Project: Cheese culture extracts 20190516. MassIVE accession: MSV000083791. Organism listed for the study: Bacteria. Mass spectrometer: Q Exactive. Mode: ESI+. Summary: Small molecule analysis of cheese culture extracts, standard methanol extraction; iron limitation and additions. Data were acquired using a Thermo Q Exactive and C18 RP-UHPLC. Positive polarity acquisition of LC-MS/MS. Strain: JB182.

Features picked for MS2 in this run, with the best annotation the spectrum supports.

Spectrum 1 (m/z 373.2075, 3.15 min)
(70.066 100) = C4H8N+
(86.097 22) = C5H12N+
(171.113 5) = C8H15N2O2+
(183.149 85) = C10H19N2O+ loss of C6H10N2O5
(211.144 29) = C11H19N2O2+ loss of C5H10N2O4
(268.166 4) = C13H22N3O3+ loss of C3H7NO3
(276.156 4)
(373.209 12) = C16H29N4O6+ (precursor)
-> Likely formula C16H28N4O6 ([M+H]+, ion C16H29N4O6+). Likely class: Polypeptides.
Ranked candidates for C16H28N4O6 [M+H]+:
  CCC(C)C(NC(=O)C1CCCN1)C(=O)NCC(=O)NC(CO)C(=O)O (in silico): 0.11
  CC(C)CC(NC(=O)C1CCCN1)C(=O)NCC(=O)NC(CO)C(=O)O (in silico): 0.03
  none of these: 0.86

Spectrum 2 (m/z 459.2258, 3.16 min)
(70.065 100) = C4H8N+
(116.071 11) = C5H10NO2+
(197.092 58) = C9H13N2O3+
(217.134 27) = C13H17N2O+
(245.129 5) = C14H17N2O2+
(316.166 16) = C17H22N3O3+ loss of C6H9NO3
(344.161 4)
-> Likely formula C23H30N4O6 ([M+H]+, ion C23H31N4O6+). Likely class: Polypeptides.
Ranked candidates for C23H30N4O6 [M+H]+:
  CC(=O)NCC(=O)N1CCCC1C(=O)NC(Cc1ccccc1)C(=O)N1CCCC1C(=O)O (in silico): 0.22
  none of these: 0.78

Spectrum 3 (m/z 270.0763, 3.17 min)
(126.091 2)
(130.050 2)
(131.053 1)
(157.065 1)
(181.065 1)
(185.060 3) = C12H9O2+ loss of C3H3NO2
(197.059 2) = C13H9O2+ loss of C2H3NO2
(209.061 2)
(213.055 40) = C13H9O3+ loss of C2H3NO
(214.086 10) = C13H12NO2+ loss of C2O2
(224.071 11) = C14H10NO2+ loss of CH2O2
(225.055 2) = C14H9O3+ loss of CH3NO
(227.070 6) = C14H11O3+ loss of HNCO
(241.050 41) = C14H9O4+ loss of CH3N
(242.081 33) = C14H12NO3+ loss of CO
(252.065 4) = C15H10NO3+ loss of H2O
(253.050 4) = C15H9O4+ loss of NH3
(270.076 100) = C15H12NO4+ (precursor)
-> Composition C15H12NO4+; not identified further.

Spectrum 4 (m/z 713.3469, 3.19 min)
(70.066 100) = C4H8N+
(84.081 6) = C5H10N+
(86.097 29) = C5H12N+
(100.039 10) = C4H6NO2+
(148.061 11) = C5H10NO4+
(166.087 6) = C9H12NO2+
(167.082 12) = C8H11N2O2+
(168.102 14) = C9H14NO2+
(170.154 22) = C10H20NO+
(183.149 76) = C10H19N2O+
(184.109 11) = C8H14N3O2+
(185.129 18) = C9H17N2O2+
(195.077 16) = C9H11N2O3+
(201.124 9) = C9H17N2O3+
(211.144 16) = C11H19N2O2+
(212.103 94) = C9H14N3O3+
(268.166 8) = C13H22N3O3+
(269.186 22) = C14H25N2O3+
(283.129 10) = C13H19N2O5+
(309.156 14)
(422.240 7)
(502.251 20) = C21H36N5O9+
-> Likely formula C30H48N8O12 ([M+H]+, ion C30H49N8O12+). Likely class: Polypeptides.

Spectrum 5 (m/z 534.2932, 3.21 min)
(70.066 75) = C4H8N+
(84.045 3)
(84.081 3)
(86.097 31) = C5H12N+
(116.071 18) = C5H10NO2+
(120.081 4) = C8H10N+
(183.150 5) = C10H19N2O+
(211.144 6) = C11H19N2O2+
(213.124 100) = C10H17N2O3+
(326.208 5) = C16H28N3O4+
-> Likely formula C26H39N5O7 ([M+H]+, ion C26H40N5O7+).

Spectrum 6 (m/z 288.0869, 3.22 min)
(56.050 4)
(74.024 3)
(114.055 4)
(166.053 7)
(178.123 4)
(213.055 19) = C13H9O3+ loss of C2H5NO2
(214.087 28) = C13H12NO2+ loss of C2H2O3
(224.071 4) = C14H10NO2+ loss of CH2O2 + H2O
(224.128 22)
(241.050 20) = C14H9O4+ loss of CH5NO
(242.081 100) = C14H12NO3+ loss of CH2O2
(270.076 62) = C15H12NO4+ loss of H2O
(288.087 6) = C15H14NO5+ (precursor)
-> Likely formula C15H13NO5 ([M+H]+, ion C15H14NO5+).

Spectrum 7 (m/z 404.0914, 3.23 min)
(84.045 6) = C4H6NO+
(102.055 7) = C4H8NO2+
(130.050 7) = C5H8NO3+
(147.077 7) = C5H11N2O3+
(230.028 100) = C12H8NO2S+ loss of C6H10N2O4
(258.022 34) = C13H8NO3S+ loss of C5H10N2O3
(275.049 11) = C13H11N2O3S+ loss of C5H7NO3
(359.070 9) = C17H15N2O5S+ loss of CH3NO
(387.065 8) = C18H15N2O6S+ loss of NH3
-> Ion C18H18N3O6S+; neutral C18H17N3O6S, RDBE 12; structure open.

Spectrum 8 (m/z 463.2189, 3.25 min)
(86.097 19) = C5H12N+
(120.081 100) = C8H10N+
(201.124 9) = C9H17N2O3+
(207.113 6) = C11H15N2O2+
(217.098 11) = C12H13N2O2+
(235.108 4) = C12H15N2O3+
(332.125 14) = C16H18N3O5+ loss of C6H13NO2
(350.135 15) = C16H20N3O6+ loss of C6H11NO
-> Likely formula C22H30N4O7 ([M+H]+, ion C22H31N4O7+). Likely class: Carboxylic acids and derivatives.
Ranked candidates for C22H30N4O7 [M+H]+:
  CCC(C)C1NC(=O)C(CC(=O)O)NC(=O)C(CO)NC(=O)C(Cc2ccccc2)NC1=O (in silico): 0.11
  CCC(C)C1NC(=O)C(Cc2ccccc2)NC(=O)C(CO)NC(=O)C(CC(=O)O)NC1=O (in silico): 0.09
  none of these: 0.80

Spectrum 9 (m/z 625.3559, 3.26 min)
(70.066 100) = C4H8N+
(86.097 22) = C5H12N+
(127.087 6) = C6H11N2O+
(152.107 8) = C9H14NO+
(153.066 10) = C7H9N2O2+
(155.082 10) = C7H11N2O2+
(169.134 12) = C9H17N2O+
(183.150 52) = C10H19N2O+
(195.149 7) = C11H19N2O+
(209.129 10) = C11H17N2O2+
(211.144 14) = C11H19N2O2+
(226.155 12) = C11H20N3O2+
(235.108 5) = C12H15N2O3+
(237.124 16) = C12H17N2O3+
(254.150 19) = C12H20N3O3+
(263.103 16) = C13H15N2O4+
(298.140 5) = C13H20N3O5+
(306.181 6) = C16H24N3O3+
(328.224 13) = C16H30N3O4+
(334.177 11) = C17H24N3O4+
(419.266 6)
(480.283 6) = C23H38N5O6+ loss of C6H11NO3
-> Likely formula C29H48N6O9 ([M+H]+, ion C29H49N6O9+).

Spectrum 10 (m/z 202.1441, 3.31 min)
(71.050 11) = C4H7O+ loss of C6H13NO2
(72.081 7) = C4H10N+ loss of C6H10O3
(86.097 100) = C5H12N+ loss of C5H8O3
(118.086 4)
(132.102 31) = C6H14NO2+ loss of C4H6O
(156.139 11) = C9H18NO+ loss of CH2O2
-> Likely formula C10H19NO3 ([M+H]+, ion C10H20NO3+). Likely class: Carboxylic acids and derivatives.

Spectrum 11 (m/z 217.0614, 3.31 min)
(70.066 9)
(172.039 12) = C10H6NO2+ loss of CH3NO
(189.066 5) = C10H9N2O2+ loss of CO
(200.035 88) = C11H6NO3+ loss of NH3
(217.061 100) = C11H9N2O3+ (precursor)
-> Composition C11H9N2O3+; not identified further.

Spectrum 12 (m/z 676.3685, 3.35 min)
(70.066 39) = C4H8N+
(86.097 10) = C5H12N+
(110.071 49) = C5H8N3+
(116.071 18) = C5H10NO2+
(183.149 40) = C10H19N2O+
(192.077 4) = C9H10N3O2+
(210.088 59) = C9H12N3O3+
(211.144 34) = C11H19N2O2+
(220.072 7) = C10H10N3O3+
(229.155 4)
(238.083 100) = C10H12N3O4+
(326.208 11) = C16H28N3O4+
(333.156 5) = C16H21N4O4+
(351.167 25)
(448.220 4)
(561.304 3)
-> Likely formula C32H49N7O9 ([M+H]+, ion C32H50N7O9+). Likely class: Polypeptides.

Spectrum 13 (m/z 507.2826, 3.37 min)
(70.066 4)
(86.097 69) = C5H12N+
(120.081 100) = C8H10N+
(131.118 4)
(132.102 4) = C6H14NO2+
(183.113 5) = C9H15N2O2+
(201.124 3)
(229.119 23) = C10H17N2O4+
(235.108 37) = C12H15N2O3+
(263.103 11) = C13H15N2O4+
(279.171 13) = C15H23N2O3+
(330.182 5) = C18H24N3O3+ loss of C7H15NO4
(348.192 15) = C18H26N3O4+ loss of C7H13NO3
(376.187 10) = C19H26N3O5+ loss of C6H13NO2
(394.198 5) = C19H28N3O6+ loss of C6H11NO
(507.282 6) = C25H39N4O7+ (precursor)
-> Likely formula C25H38N4O7 ([M+H]+, ion C25H39N4O7+). Likely class: Polypeptides.

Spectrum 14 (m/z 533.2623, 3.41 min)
(70.066 100) = C4H8N+
(72.081 88) = C4H10N+
(84.045 11) = C4H6NO+
(84.081 20) = C5H10N+
(86.097 40) = C5H12N+
(102.055 6) = C4H8NO2+
(110.072 5) = C5H8N3+
(116.071 57) = C5H10NO2+
(120.081 44) = C8H10N+
(129.102 12) = C6H13N2O+
(136.076 19) = C8H10NO+
(175.119 5) = C6H15N4O2+
(187.108 19) = C8H15N2O3+
(217.135 4) = C13H17N2O+
(220.097 23) = C12H14NO3+
(243.134 9) = C11H19N2O4+
(248.092 34) = C13H14NO4+
(250.119 7) = C12H16N3O3+
(263.139 7) = C14H19N2O3+
(271.129 7) = C12H19N2O5+
(347.161 37) = C18H23N2O5+ loss of C8H14N2O3
(418.198 5) = C21H28N3O6+ loss of C5H9NO2
-> Likely formula C26H36N4O8 ([M+H]+, ion C26H37N4O8+). Likely class: Polypeptides.
Ranked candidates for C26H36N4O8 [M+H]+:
  CC(NC(=O)C(NC(=O)C(Cc1ccccc1)NC(=O)CCC(=O)O)C(C)C)C(=O)N1CCCC1C(=O)O (in silico): 0.21
  none of these: 0.79

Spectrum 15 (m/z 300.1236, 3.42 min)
(91.054 29) = C7H7+
(119.049 5) = C8H7O+ loss of C9H11NO3
(123.044 6) = C7H7O2+ loss of C10H11NO2
(136.076 100) = C8H10NO+ loss of C9H8O3
(147.044 5) = C9H7O2+ loss of C8H11NO2
(165.055 38) = C9H9O3+ loss of C8H9NO
(182.081 41) = C9H12NO3+ loss of C8H6O
(254.118 10) = C16H16NO2+ loss of CH2O2
-> Likely formula C17H17NO4 ([M+H]+, ion C17H18NO4+). Likely class: Carboxylic acids and derivatives.
Ranked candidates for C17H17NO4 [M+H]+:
  3-(4-hydroxyphenyl)-2-[(2-phenylacetyl)amino]propanoic acid, O=C(Cc1ccccc1)NC(Cc1ccc(O)cc1)C(=O)O: 0.30
  none of these: 0.70

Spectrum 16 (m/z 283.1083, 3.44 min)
(56.050 1) = C3H6N+
(70.066 7) = C4H8N+
(74.060 12) = C3H8NO+
(84.081 1)
(86.097 1)
(100.039 1) = C4H6NO2+ loss of C12H9NO
(130.065 7) = C9H8N+ loss of C7H7NO3
(136.076 5) = C8H10NO+ loss of C8H5NO2
(137.080 1)
(165.055 3) = C9H9O3+ loss of C7H6N2
(165.102 1)
(182.082 7)
(221.107 1) = C15H13N2+ loss of CH2O3
(227.118 20) = C14H15N2O+ loss of C2O2
(237.102 1) = C15H13N2O+ loss of CH2O2
(237.124 1)
(255.113 8) = C15H15N2O2+ loss of CO
(265.097 18) = C16H13N2O2+ loss of H2O
(283.108 100) = C16H15N2O3+ (precursor)
-> Composition C16H15N2O3+; not identified further.

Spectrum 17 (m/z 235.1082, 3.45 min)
(70.066 11) = C4H8N+ loss of C8H7NO3
(161.108 6) = C10H13N2+ loss of C2H2O3
(172.076 6) = C11H10NO+ loss of CH5NO2
(189.103 64) = C11H13N2O+ loss of CH2O2
(199.087 78) = C12H11N2O+ loss of 2 H2O
(217.098 100) = C12H13N2O2+ loss of H2O
(235.108 6) = C12H15N2O3+ (precursor)
-> Likely formula C12H14N2O3 ([M+H]+, ion C12H15N2O3+).
Ranked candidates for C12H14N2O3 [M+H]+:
  2-[(2-oxopiperidin-3-yl)amino]benzoic acid, O=C(O)c1ccccc1NC1CCCNC1=O: 0.07
  Kleboxymycin, O=C1c2cccc(O)c2NC(O)C2CCCN12: 0.03
  none of these: 0.90

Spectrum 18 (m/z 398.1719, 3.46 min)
(70.066 9) = C4H8N+
(130.065 5) = C9H8N+
(227.118 100) = C14H15N2O+ loss of C7H9NO4
(255.113 78) = C15H15N2O2+ loss of C6H9NO3
(283.108 25) = C16H15N2O3+ loss of C5H9NO2
(398.171 6) = C21H24N3O5+ (precursor)
-> Likely formula C21H23N3O5 ([M+H]+, ion C21H24N3O5+). Likely class: Carboxylic acids and derivatives.

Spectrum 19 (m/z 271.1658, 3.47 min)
(55.055 6) = C4H7+
(83.061 8) = C4H7N2+ loss of C9H16O4
(84.045 21) = C4H6NO+ loss of C9H17NO3
(97.101 9) = C7H13+ loss of C6H10N2O4
(101.071 6) = C4H9N2O+ loss of C9H14O3
(125.096 9) = C8H13O+ loss of C5H10N2O3
(129.066 20) = C5H9N2O2+ loss of C8H14O2
(130.050 100) = C5H8NO3+ loss of C8H15NO
(142.123 10) = C8H16NO+ loss of C5H7NO3
(147.077 19) = C5H11N2O3+ loss of C8H12O
(243.066 3)
-> Likely formula C13H22N2O4 ([M+H]+, ion C13H23N2O4+). Likely class: Carboxylic acids and derivatives.

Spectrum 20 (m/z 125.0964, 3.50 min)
(55.018 16) = C3H3O+ loss of C5H10
(55.055 71) = C4H7+ loss of C4H6O
(57.034 3) = C3H5O+ loss of C5H8
(67.055 15) = C5H7+ loss of C3H6O
(69.034 7) = C4H5O+ loss of C4H8
(69.070 20) = C5H9+ loss of C3H4O
(79.055 21) = C6H7+ loss of C2H6O
(81.070 37) = C6H9+ loss of C2H4O
(83.049 14) = C5H7O+ loss of C3H6
(83.086 8) = C6H11+ loss of C2H2O
(91.054 3) = C7H7+ loss of CH6O
(97.065 2)
(97.101 36) = C7H13+ loss of CO
(105.070 2)
(107.086 21) = C8H11+ loss of H2O
(125.096 100) = C8H13O+ (precursor)
-> Composition C8H13O+; not identified further.
